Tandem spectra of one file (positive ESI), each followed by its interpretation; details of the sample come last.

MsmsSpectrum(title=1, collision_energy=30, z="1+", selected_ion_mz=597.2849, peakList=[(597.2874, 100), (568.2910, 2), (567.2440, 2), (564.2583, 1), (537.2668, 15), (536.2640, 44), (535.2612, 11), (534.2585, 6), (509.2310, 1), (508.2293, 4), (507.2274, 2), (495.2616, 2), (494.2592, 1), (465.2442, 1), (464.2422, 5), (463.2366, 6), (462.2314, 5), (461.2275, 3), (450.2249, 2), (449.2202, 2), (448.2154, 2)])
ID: Unassigned. Retention 5.1 min.

MsmsSpectrum(title=2, collision_energy=30, z="1+", selected_ion_mz=559.5196, peakList=[(515.2488, 17), (280.2639, 72, "C18H34NO+"), (263.2367, 100, "C18H31O+"), (245.2266, 63, "C18H29+"), (179.1797, 13, "C13H23+"), (175.1483, 12, "C13H19+"), (165.1637, 15, "C12H21+"), (163.1485, 14, "C12H19+"), (161.1326, 17, "C12H17+"), (151.1481, 12, "C11H19+"), (149.1323, 17, "C11H17+"), (147.1171, 17, "C11H15+"), (135.1170, 19, "C10H15+"), (133.1015, 26, "C10H13+"), (123.1168, 27, "C9H15+"), (121.1013, 21, "C9H13+"), (120.0809, 19, "C8H10N+"), (119.0856, 14, "C9H11+"), (109.1012, 46, "C8H13+"), (107.0856, 15, "C8H11+"), (105.0701, 11, "C8H9+"), (97.1015, 24, "C7H13+"), (95.0855, 60, "C7H11+"), (93.0700, 12, "C7H9+"), (83.0856, 33, "C6H11+"), (81.0699, 63, "C6H9+"), (69.0700, 27, "C5H9+"), (67.0544, 24, "C5H7+")])
ID: Ion formula C36H67N2O2+; adduct and structure open. Retention 5.0 min.

MsmsSpectrum(title=3, collision_energy=30, z="1+", selected_ion_mz=263.2367, peakList=[(263.2372, 100, "C18H31O+ precursor"), (246.2302, 4), (245.2267, 39, "C18H29+"), (175.1480, 6, "C13H19+"), (165.1637, 6, "C12H21+"), (163.1482, 7, "C12H19+"), (161.1326, 8, "C12H17+"), (151.1483, 4, "C11H19+"), (149.1324, 8, "C11H17+"), (147.1167, 7, "C11H15+"), (137.1325, 7, "C10H17+"), (135.1169, 8, "C10H15+"), (133.1012, 10, "C10H13+"), (123.1169, 16, "C9H15+"), (121.1012, 11, "C9H13+"), (119.0856, 6, "C9H11+"), (109.1012, 29, "C8H13+"), (107.0857, 6, "C8H11+"), (99.0805, 4, "C6H11O+"), (97.1012, 5, "C7H13+"), (95.0855, 39, "C7H11+"), (93.0699, 7, "C7H9+"), (83.0855, 7, "C6H11+"), (81.0699, 36, "C6H9+"), (71.0855, 4, "C5H11+"), (69.0700, 7, "C5H9+"), (67.0543, 20, "C5H7+"), (57.0699, 7, "C4H9+")])
ID: Ion formula C18H31O+; adduct and structure open. Likely class: Fatty Acyls. Possibly an in-source product of scan 2. Retention 5.0 min.

MsmsSpectrum(title=4, collision_energy=30, z="1+", selected_ion_mz=1029.5255, peakList=[(673.4325, 10, "C39H61O9+"), (599.3948, 18, "C36H55O7+"), (442.3769, 12), (441.3734, 73, "C30H49O2+"), (424.3666, 15), (423.3628, 100, "C30H47O+"), (405.3525, 15, "C30H45+"), (247.2063, 10, "C17H27O+"), (233.0659, 32, "C9H13O7+"), (229.1957, 10, "C17H25+"), (221.1903, 9, "C15H25O+"), (217.1954, 19, "C16H25+"), (215.1797, 11, "C16H23+"), (215.0556, 9, "C9H11O6+"), (203.1798, 31, "C15H23+"), (201.1639, 12, "C15H21+"), (189.1643, 14, "C14H21+"), (177.1641, 13, "C13H21+"), (175.1483, 13, "C13H19+"), (163.1483, 12, "C12H19+"), (161.1326, 12, "C12H17+"), (149.1326, 11, "C11H17+"), (141.0184, 35, "C6H5O4+"), (135.1169, 11, "C10H15+"), (129.0549, 60, "C6H9O3+"), (121.1014, 10, "C9H13+"), (111.0442, 26, "C6H7O2+"), (109.1013, 18, "C8H13+")])
ID: [M+H]+ of C51H80O21: 3-(4'O-Malonyl)Rha(1-2)Gal(1-2)GluA-Soyasaponenol B( NMR), CC1OC(OC2C(OC3C(OC4CCC5(C)C(CCC6(C)C5CC=C5C7CC(C)(C)CC(O)C7(C)CCC56C)C4(C)CO)OC(C(=O)O)C(O)C3O)OC(CO)C(O)C2O)C(O)C(O)C1OC(=O)CC(=O)O, or an isomer much like it. Likely class: Prenol lipids. Retention 5.0 min.
Structure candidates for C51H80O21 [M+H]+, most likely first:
- 3-(4'O-Malonyl)Rha(1-2)Gal(1-2)GluA-Soyasaponenol B( NMR), CC1OC(OC2C(OC3C(OC4CCC5(C)C(CCC6(C)C5CC=C5C7CC(C)(C)CC(O)C7(C)CCC56C)C4(C)CO)OC(C(=O)O)C(O)C3O)OC(CO)C(O)C2O)C(O)C(O)C1OC(=O)CC(=O)O (0.13)
- Pisumsaponin I, CC1OC(OC2C(OC3C(OC4CCC5(C)C(CCC6(C)C5CC=C5C7CC(C)(C)CC(OC(=O)CC(=O)O)C7(C)CCC56C)C4(C)CO)OC(C(=O)O)C(O)C3O)OC(CO)C(O)C2O)C(O)C(O)C1O (0.04)
- something else (0.83)

MsmsSpectrum(title=5, collision_energy=30, z="1+", selected_ion_mz=628.5015, peakList=[(611.4726, 12, "C32H67O10+"), (611.2794, 6), (610.2736, 3), (568.2907, 5), (567.2930, 4), (554.2827, 5), (553.2184, 4), (538.2528, 3), (415.2551, 12, "C18H39O10+"), (351.2144, 3), (285.2801, 4), (221.1405, 3), (177.1120, 21, "C8H17O4+"), (136.0618, 3), (133.0860, 62, "C6H13O3+"), (121.1008, 3), (117.0910, 6, "C6H13O2+"), (97.1014, 3, "C7H13+"), (95.0861, 3), (89.0597, 100, "C4H9O2+"), (87.0440, 10, "C4H7O2+"), (85.1012, 13, "C6H13+"), (83.0859, 3, "C6H11+"), (81.0701, 3), (73.0650, 6, "C4H9O+"), (73.0285, 5), (71.0856, 15, "C5H11+"), (69.0701, 5, "C5H9+")])
ID: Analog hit: Polidocanol | CCCCCCCCCCCCOCCOCCOCCOCCOCCOCCOCCOCCOCCO | [M+NH4]+ | delta +28.0313 | +C2H4. So [M+NH4]+ of C32H66O10. Probably C2H4 more (chain two carbons longer, or two methyls); the site is not known. The formula is firmer than the structure. Retention 5.0 min.

MsmsSpectrum(title=6, collision_energy=30, z="1+", selected_ion_mz=337.2734, peakList=[(337.2757, 78, "C21H37O3+ precursor"), (279.2301, 20), (277.2159, 100, "C18H29O2+"), (261.2219, 96, "C18H29O+"), (243.2105, 20, "C18H27+"), (179.1436, 41, "C12H19O+"), (161.1329, 21, "C12H17+"), (151.1123, 37, "C10H15O+"), (149.1328, 42, "C11H17+"), (137.1326, 25, "C10H17+"), (135.1170, 39, "C10H15+"), (133.1012, 23, "C10H13+"), (123.1171, 47, "C9H15+"), (121.1013, 48, "C9H13+"), (109.1014, 73, "C8H13+"), (107.0858, 38, "C8H11+"), (99.0807, 22, "C6H11O+"), (97.1013, 27, "C7H13+"), (95.0856, 79, "C7H11+"), (93.0701, 50, "C7H9+"), (83.0856, 34, "C6H11+"), (81.0700, 92, "C6H9+"), (79.0542, 26, "C6H7+"), (71.0855, 33, "C5H11+"), (69.0700, 42, "C5H9+"), (67.0544, 77, "C5H7+"), (57.0700, 28, "C4H9+"), (55.0545, 31, "C4H7+")])
ID: Ion formula C21H37O3+; adduct and structure open. Retention 5.0 min.

MsmsSpectrum(title=7, collision_energy=30, z="1+", selected_ion_mz=256.2632, peakList=[(256.2636, 100, "C16H34NO+ precursor"), (116.1071, 1, "C6H14NO+"), (102.0914, 3, "C5H12NO+"), (88.0757, 4, "C4H10NO+"), (74.0601, 1, "C3H8NO+"), (71.0856, 1, "C5H11+"), (57.0699, 2, "C4H9+")])
ID: [M+H]+ of Palmitamide (C16H33NO); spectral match. CCCCCCCCCCCCCCCC(N)=O Shorthand FA 16:0 amide. The spectrum does not place double bonds or branches. Compound class: Fatty Acyls. Retention 5.1 min.

MsmsSpectrum(title=8, collision_energy=30, z="1+", selected_ion_mz=414.3569, peakList=[(397.3506, 12), (396.3484, 75, "C24H46NO3+"), (378.3367, 17, "C24H44NO2+"), (350.3431, 11, "C23H44NO+"), (298.2756, 20), (280.2641, 21, "C18H34NO+"), (262.2520, 23), (149.1323, 13, "C11H17+"), (135.1173, 21, "C10H15+"), (133.1023, 13), (132.1020, 100, "C6H14NO2+"), (121.1017, 16, "C9H13+"), (119.0856, 13, "C9H11+"), (116.1073, 11, "C6H14NO+"), (109.1015, 13, "C8H13+"), (107.0856, 12, "C8H11+"), (105.0697, 31, "C8H9+"), (97.1012, 10, "C7H13+"), (95.0853, 25, "C7H11+"), (93.0701, 13, "C7H9+"), (91.0544, 10, "C7H7+"), (86.0965, 94, "C5H12N+"), (81.0700, 26, "C6H9+"), (71.0860, 11, "C5H11+"), (69.0700, 19, "C5H9+"), (67.0544, 13, "C5H7+"), (60.0444, 46, "C2H6NO+"), (57.0700, 10, "C4H9+")])
ID: Ion formula C24H48NO4+; adduct and structure open. Likely class: Carboxylic acids and derivatives. Retention 5.1 min.

MsmsSpectrum(title=9, collision_energy=30, z="1+", selected_ion_mz=313.2733, peakList=[(313.2762, 21, "C19H37O3+ precursor"), (299.2579, 100, "C18H35O3+"), (281.2480, 22, "C18H33O2+"), (263.2370, 35, "C18H31O+"), (253.2535, 53, "C17H33O+"), (245.2275, 48), (154.0850, 14), (141.1271, 90, "C9H17O+"), (135.1165, 16, "C10H15+"), (133.1018, 29, "C10H13+"), (125.1329, 21, "C9H17+"), (125.0962, 14, "C8H13O+"), (123.1171, 47, "C9H15+"), (121.1021, 15, "C9H13+"), (119.0853, 16, "C9H11+"), (111.1172, 39, "C8H15+"), (109.1012, 37, "C8H13+"), (107.0855, 36, "C8H11+"), (97.1013, 56, "C7H13+"), (95.0860, 49, "C7H11+"), (85.0649, 16, "C5H9O+"), (83.0854, 78, "C6H11+"), (81.0699, 84, "C6H9+"), (71.0855, 78, "C5H11+"), (69.0697, 61, "C5H9+"), (67.0543, 43, "C5H7+"), (62.0601, 25), (57.0699, 93, "C4H9+")])
ID: C19H37O3+; most likely C19H36O3 as [M+H]+. No structure assigned. Likely class: Fatty Acyls. Retention 5.1 min.
Structure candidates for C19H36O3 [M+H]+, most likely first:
- Methyl 10-oxooctadecanoate, CCCCCCCCC(=O)CCCCCCCCC(=O)OC (0.27)
- something else (0.73)

MsmsSpectrum(title=10, collision_energy=30, z="1+", selected_ion_mz=82.0650, peakList=[(82.0652, 35, "C5H8N+ precursor"), (80.0496, 1), (79.0544, 7), (59.0492, 4), (55.0544, 40, "C4H7+"), (53.0386, 2), (43.0543, 2), (42.0420, 2), (42.0339, 13, "C2H4N+"), (41.0386, 100, "C3H5+"), (40.0263, 3)])
ID: Ion formula C5H8N+; adduct and structure open. Retention 5.0 min.

MsmsSpectrum(title=11, collision_energy=30, z="1+", selected_ion_mz=395.3155, peakList=[(395.3205, 9), (378.3086, 13), (377.3053, 75, "C24H41O3+"), (350.2770, 13), (349.2742, 100, "C22H37O3+"), (332.2665, 10), (331.2636, 75, "C22H35O2+"), (321.2805, 9), (303.2687, 23, "C21H35O+"), (293.2829, 6, "C20H37O+"), (293.2119, 14, "C18H29O3+"), (251.2012, 16, "C16H27O2+"), (195.1217, 7), (179.1432, 28, "C12H19O+"), (142.0862, 8), (134.0449, 10), (133.1020, 8, "C10H13+"), (132.1021, 9), (123.0805, 6, "C8H11O+"), (109.1012, 8, "C8H13+"), (99.0804, 11, "C6H11O+"), (95.0855, 11, "C7H11+"), (89.0599, 8), (86.0965, 11), (83.0857, 6, "C6H11+"), (81.0700, 9, "C6H9+"), (71.0855, 13, "C5H11+"), (69.0700, 8, "C5H9+")])
ID: Best formula C24H42O4 as [M+H]+; not identified further. Retention 5.0 min.

MsmsSpectrum(title=12, collision_energy=30, z="1+", selected_ion_mz=378.2996, peakList=[(378.3030, 22, "C23H40NO3+ precursor"), (332.2963, 10), (262.2239, 2), (261.2214, 13, "C18H29O+"), (243.2107, 5, "C18H27+"), (179.1431, 4), (177.1642, 2), (173.1329, 2), (163.1489, 3), (161.1324, 2), (149.1326, 3), (147.1168, 3), (145.1014, 2), (135.1166, 4, "C10H15+"), (133.1015, 2), (123.1168, 2), (121.1012, 5, "C9H13+"), (119.0901, 3), (118.0863, 100, "C5H12NO2+"), (109.1014, 3), (107.0856, 3), (95.0856, 4), (93.0700, 3), (81.0699, 5, "C6H9+"), (72.0808, 89, "C4H10N+"), (69.0699, 2), (67.0543, 2), (55.0544, 4)])
ID: Ion formula C23H40NO3+; adduct and structure open. Likely class: Carboxylic acids and derivatives. Retention 5.1 min.

MsmsSpectrum(title=13, collision_energy=30, z="1+", selected_ion_mz=321.2785, peakList=[(321.2796, 59, "C21H37O2+ precursor"), (279.2318, 13), (261.2215, 28, "C18H29O+"), (243.2108, 18, "C18H27+"), (187.1484, 7), (173.1328, 9, "C13H17+"), (165.1277, 7), (163.1481, 7, "C12H19+"), (161.1326, 10, "C12H17+"), (159.1169, 6, "C12H15+"), (151.1483, 6, "C11H19+"), (149.1326, 9, "C11H17+"), (147.1169, 9, "C11H15+"), (137.1325, 23, "C10H17+"), (135.1170, 11, "C10H15+"), (133.1013, 10, "C10H13+"), (123.1169, 59, "C9H15+"), (121.1013, 13, "C9H13+"), (119.0856, 7, "C9H11+"), (109.1012, 97, "C8H13+"), (107.0855, 11, "C8H11+"), (97.1012, 7, "C7H13+"), (95.0855, 100, "C7H11+"), (93.0699, 10, "C7H9+"), (83.0855, 10, "C6H11+"), (81.0699, 99, "C6H9+"), (69.0700, 12, "C5H9+"), (67.0543, 61, "C5H7+")])
ID: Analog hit: FA 18:2;O methyl ester | [M+H-H2O]+ | delta +28.0313 | +C2H4. That gives C21H37O2+. Probably C2H4 more (chain two carbons longer, or two methyls); the site is not known. The formula is firmer than the structure. Retention 5.0 min.

MsmsSpectrum(title=14, collision_energy=30, z="1+", selected_ion_mz=213.1849, peakList=[(213.1854, 15, "C13H25O2+ precursor"), (167.1433, 66, "C11H19O+"), (150.1359, 7), (149.1326, 100, "C11H17+"), (125.1327, 5, "C9H17+"), (125.0964, 7, "C8H13O+"), (123.1172, 3), (121.1012, 16), (111.0805, 20, "C7H11O+"), (109.1013, 15, "C8H13+"), (107.0856, 29, "C8H11+"), (101.0599, 3), (97.1014, 13, "C7H13+"), (97.0648, 21, "C6H9O+"), (95.0858, 15, "C7H11+"), (93.0699, 20, "C7H9+"), (85.0650, 4, "C5H9O+"), (83.0856, 66, "C6H11+"), (83.0496, 5, "C5H7O+"), (81.0699, 18, "C6H9+"), (79.0544, 4), (71.0859, 6, "C5H11+"), (71.0493, 8, "C4H7O+"), (69.0699, 51, "C5H9+"), (67.0544, 9, "C5H7+"), (57.0700, 14, "C4H9+"), (57.0337, 5, "C3H5O+"), (55.0544, 17, "C4H7+")])
ID: Ion formula C13H25O2+; adduct and structure open. Retention 5.0 min.

MsmsSpectrum(title=15, collision_energy=30, z="1+", selected_ion_mz=784.5784, peakList=[(784.5825, 6, "C40H82NO13+ precursor"), (767.5511, 3), (353.3058, 2), (310.2826, 12), (309.2789, 100, "C20H37O2+"), (184.0734, 8), (177.1122, 3), (133.0861, 11, "C6H13O3+"), (109.1012, 1), (97.1011, 1), (95.0855, 1), (89.0597, 14, "C4H9O2+"), (87.0439, 1), (83.0856, 1)])
ID: C40H82NO13+; most likely C40H78O13 as [M+NH4]+. No structure assigned. Retention 5.1 min.
Structure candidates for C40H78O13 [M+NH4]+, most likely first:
- CCCCCCCCC=CCCCCCCCC(=O)OCCOCCOCCOCCOCCOCCOCCOCCOCCOCCOCCO (in silico) (0.20)
- something else (0.80)

MsmsSpectrum(title=16, collision_energy=30, z="1+", selected_ion_mz=309.2786, peakList=[(309.2781, 19, "C20H37O2+ precursor"), (264.2406, 54), (263.2370, 88, "C18H31O+"), (246.2300, 60), (245.2265, 100, "C18H29+"), (175.1481, 21), (163.1483, 25, "C12H19+"), (161.1326, 25, "C12H17+"), (149.1326, 39, "C11H17+"), (147.1169, 23, "C11H15+"), (137.1326, 17, "C10H17+"), (135.1171, 32, "C10H15+"), (133.1013, 28, "C10H13+"), (123.1169, 34, "C9H15+"), (121.1011, 32, "C9H13+"), (119.0856, 17, "C9H11+"), (111.1169, 35, "C8H15+"), (109.1012, 62, "C8H13+"), (107.0855, 21, "C8H11+"), (97.1012, 77, "C7H13+"), (95.0855, 73, "C7H11+"), (93.0699, 17, "C7H9+"), (83.0856, 78, "C6H11+"), (81.0699, 73, "C6H9+"), (69.0699, 83, "C5H9+"), (67.0543, 34, "C5H7+"), (57.0699, 28, "C4H9+"), (55.0543, 32, "C4H7+")])
ID: Ion formula C20H37O2+; adduct and structure open. Likely class: Fatty Acyls. Retention 5.0 min.

MsmsSpectrum(title=17, collision_energy=30, z="1+", selected_ion_mz=300.2894, peakList=[(300.2902, 26, "C18H38NO2+ precursor"), (286.0483, 2), (284.2673, 1), (283.2629, 11, "C18H35O2+"), (282.2800, 9, "C18H36NO+"), (123.1175, 1, "C9H15+"), (121.1014, 1), (109.1011, 3, "C8H13+"), (97.1011, 1, "C7H13+"), (95.0856, 3, "C7H11+"), (85.1011, 3, "C6H13+"), (83.0855, 2, "C6H11+"), (81.0698, 3, "C6H9+"), (71.0856, 5, "C5H11+"), (69.0699, 2, "C5H9+"), (67.0543, 1, "C5H7+"), (62.0601, 100, "C2H8NO+"), (60.0444, 6), (57.0700, 6, "C4H9+")])
ID: [M+H]+, C18H37NO2, CCCCCCCCCCCCCCCC(=O)NCCO, Palmitoylethanolamide [level 2] The spectrum does not place double bonds or branches. (Organic acids and derivatives > Carboximidic acids and derivatives). Retention 5.1 min.

MsmsSpectrum(title=18, collision_energy=30, z="1+", selected_ion_mz=342.3001, peakList=[(342.2972, 64, "C20H40NO3+ precursor"), (325.2738, 22, "C20H37O3+"), (324.2894, 15, "C20H38NO2+"), (298.2728, 16), (283.2646, 33), (280.2652, 12), (279.2322, 100, "C18H31O2+"), (261.2206, 39, "C18H29O+"), (135.1169, 18, "C10H15+"), (133.1014, 13, "C10H13+"), (123.1172, 22, "C9H15+"), (121.1010, 31, "C9H13+"), (109.1013, 37, "C8H13+"), (107.0858, 16, "C8H11+"), (97.1011, 21, "C7H13+"), (95.0855, 62, "C7H11+"), (93.0702, 18, "C7H9+"), (88.0758, 48, "C4H10NO+"), (87.0441, 14, "C4H7O2+"), (86.0965, 25, "C5H12N+"), (86.0602, 40, "C4H8NO+"), (83.0857, 27, "C6H11+"), (81.0700, 40, "C6H9+"), (76.0393, 49, "C2H6NO2+"), (69.0701, 25, "C5H9+"), (67.0543, 28, "C5H7+"), (60.0443, 56, "C2H6NO+"), (55.0545, 13, "C4H7+")])
ID: Ion formula C20H40NO3+; adduct and structure open. Retention 5.0 min.

MsmsSpectrum(title=19, collision_energy=30, z="1+", selected_ion_mz=359.2944, peakList=[(359.2953, 100, "C24H39O2+ precursor"), (341.2137, 8), (332.2953, 6), (277.2162, 14, "C18H29O2+"), (275.2008, 6, "C18H27O2+"), (203.1806, 7), (175.1481, 10, "C13H19+"), (173.1332, 5, "C13H17+"), (161.1329, 10, "C12H17+"), (149.1320, 12, "C11H17+"), (147.1169, 14, "C11H15+"), (135.1168, 16, "C10H15+"), (133.1016, 18, "C10H13+"), (131.0857, 6, "C10H11+"), (123.1168, 8, "C9H15+"), (121.1010, 14, "C9H13+"), (119.0853, 17, "C9H11+"), (109.1014, 12, "C8H13+"), (107.0852, 10, "C8H11+"), (105.0699, 22, "C8H9+"), (95.0857, 19, "C7H11+"), (93.0697, 12, "C7H9+"), (83.0856, 43, "C6H11+"), (81.0700, 20, "C6H9+"), (72.0809, 21), (69.0699, 9, "C5H9+"), (67.0544, 7, "C5H7+"), (55.0544, 47, "C4H7+")])
ID: Ion formula C24H39O2+; adduct and structure open. Retention 5.1 min.

MsmsSpectrum(title=20, collision_energy=30, z="1+", selected_ion_mz=651.3174, peakList=[(651.3176, 100, "C38H43N4O6+ precursor"), (623.3235, 1), (619.2925, 2, "C37H39N4O5+"), (594.2828, 1), (593.2758, 3, "C35H37N4O5+"), (592.2999, 7), (591.2968, 29, "C36H39N4O4+"), (575.2639, 1), (563.3001, 1), (547.2719, 1), (534.2584, 1), (533.2556, 2, "C33H33N4O3+"), (505.2251, 1), (487.2519, 1), (473.2362, 1), (461.2340, 1), (460.2262, 1), (459.2199, 1), (307.2639, 1)])
ID: C38H43N4O6+; most likely C38H42N4O6 as [M+H]+. No structure assigned. Likely class: Tetrapyrroles and derivatives. Retention 5.0 min.
Structure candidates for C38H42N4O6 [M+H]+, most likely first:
- C=CCOC(=O)CCC1C(C)C2=Cc3[nH]c(c(C=C)c3C)C=c3[nH]c(c(CC)c3=CO)C=c3[nH]c4c(c3C)C(=O)C(C(=O)OC)C=4C1N2 (0.09)
- C=CCOC(=O)CCC1C2=C3c4[nH]c(c(C)c4C4(O)OC34C(=O)OC)C=c3[nH]c(c(C)c3CC)=Cc3[nH]c(c(C)c3C=C)C=C(N2)C1C (0.04)
- something else (0.87)

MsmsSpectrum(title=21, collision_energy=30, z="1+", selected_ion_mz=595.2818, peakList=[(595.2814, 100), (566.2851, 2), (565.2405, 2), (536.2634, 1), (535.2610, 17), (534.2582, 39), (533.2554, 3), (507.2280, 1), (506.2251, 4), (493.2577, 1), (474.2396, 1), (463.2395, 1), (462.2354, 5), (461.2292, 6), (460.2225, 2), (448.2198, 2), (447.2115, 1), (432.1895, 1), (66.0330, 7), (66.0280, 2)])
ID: No confident match or formula. Retention 5.0 min.

MsmsSpectrum(title=22, collision_energy=30, z="1+", selected_ion_mz=740.5518, peakList=[(740.5515, 4, "C38H78NO12+ precursor"), (723.5268, 3), (353.3049, 2), (310.2824, 12), (309.2788, 100, "C20H37O2+"), (177.1122, 3), (133.0860, 10, "C6H13O3+"), (109.1012, 1), (95.0856, 2), (89.0597, 14, "C4H9O2+"), (87.0440, 1), (83.0854, 1), (81.0697, 1)])
ID: C38H78NO12+; most likely C38H74O12 as [M+NH4]+. No structure assigned. Likely class: Fatty Acyls. Retention 5.1 min.
Structure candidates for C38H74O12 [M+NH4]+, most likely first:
- CCCCCCCCC=CCCCCCCCC(=O)OCCOCCOCCOCCOCCOCCOCCOCCOCCOCCO (in silico) (0.22)
- something else (0.78)

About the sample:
Organism: Medicago sativa (alfalfa silage)
Mass spectrometer: Thermo Orbitrap Exploris 120
This injection: method: positive mode; treatment: Lactiplantibacillus plantarum BX62 inoculation; material: alfalfa silage; sample source: BX62 Silage; factor: BX62 inoculation; chromatography: Reversed phase; Phenomenex Kinetex HILIC (50 x 2.1 mm, 2.6 μm)
Project: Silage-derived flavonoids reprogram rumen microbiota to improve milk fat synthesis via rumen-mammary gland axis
